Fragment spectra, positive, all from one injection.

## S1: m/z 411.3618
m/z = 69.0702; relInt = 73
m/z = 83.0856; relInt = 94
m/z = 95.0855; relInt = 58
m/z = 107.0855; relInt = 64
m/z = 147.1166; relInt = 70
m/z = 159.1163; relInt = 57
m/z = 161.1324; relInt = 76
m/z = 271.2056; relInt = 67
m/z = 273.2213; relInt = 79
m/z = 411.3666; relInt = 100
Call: Unassigned. RT = 514 s

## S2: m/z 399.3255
m/z = 69.0700; relInt = 11; ion = C5H9+
m/z = 81.0699; relInt = 8; ion = C6H9+
m/z = 95.0853; relInt = 13; ion = C7H11+
m/z = 97.1008; relInt = 6; ion = C7H13+
m/z = 109.1011; relInt = 8; ion = C8H13+
m/z = 173.0950; relInt = 6; ion = C12H13O+
m/z = 227.1419; relInt = 6; ion = C16H19O+ (C11H24O lost)
m/z = 245.1526; relInt = 9; ion = C16H21O2+ (C11H22 lost)
m/z = 381.3131; relInt = 11
m/z = 399.3246; relInt = 100; ion = C27H43O2+ precursor
Call: The ion is C27H43O2+. RT = 517 s.
Structure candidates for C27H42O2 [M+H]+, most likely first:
  CC(C)CCCC(C)C1CCC2C3C(C=O)=C4CC(=O)CCC4(C)C3CCC12C 0.07
  CC(C)CCCC(C)C1CCC2C3C=CC4=CC(O)C5OC5C4(C)C3CCC12C 0.04
  none of these 0.89

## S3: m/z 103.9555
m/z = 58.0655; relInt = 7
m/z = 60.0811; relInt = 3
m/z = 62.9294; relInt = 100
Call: No confident match or formula. RT = 523 s

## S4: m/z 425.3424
m/z = 69.0702; relInt = 39; ion = C5H9+
m/z = 81.0700; relInt = 69; ion = C6H9+
m/z = 95.0854; relInt = 100; ion = C7H11+
m/z = 107.0854; relInt = 52; ion = C8H11+
m/z = 109.1012; relInt = 90; ion = C8H13+
m/z = 121.1011; relInt = 77
m/z = 123.1167; relInt = 56; ion = C9H15+
m/z = 135.1166; relInt = 54
m/z = 147.1164; relInt = 44; ion = C11H15+
m/z = 149.1326; relInt = 54; ion = C11H17+
Call: The ion is C29H45O2+. Likely class: Prenol lipids. RT = 524 s

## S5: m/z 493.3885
m/z = 57.0703; relInt = 44; ion = C4H9+
m/z = 93.0698; relInt = 53; ion = C7H9+
m/z = 95.0856; relInt = 44; ion = C7H11+
m/z = 135.1166; relInt = 41
m/z = 149.1324; relInt = 60; ion = C11H17+
m/z = 163.1480; relInt = 54; ion = C12H19+
m/z = 289.2887; relInt = 100; ion = C21H37+
m/z = 307.2993; relInt = 90; ion = C21H39O+ (C9H14O4 lost)
m/z = 317.2836; relInt = 56; ion = C22H37O+ (C8H16O4 lost)
m/z = 349.3105; relInt = 41; ion = C23H41O2+ (C7H12O3 lost)
Call: Ion formula probably C30H53O5+. RT = 528 s

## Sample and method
Source given for the study: environmental samples
Mass spectrometer: Q Exactive
Run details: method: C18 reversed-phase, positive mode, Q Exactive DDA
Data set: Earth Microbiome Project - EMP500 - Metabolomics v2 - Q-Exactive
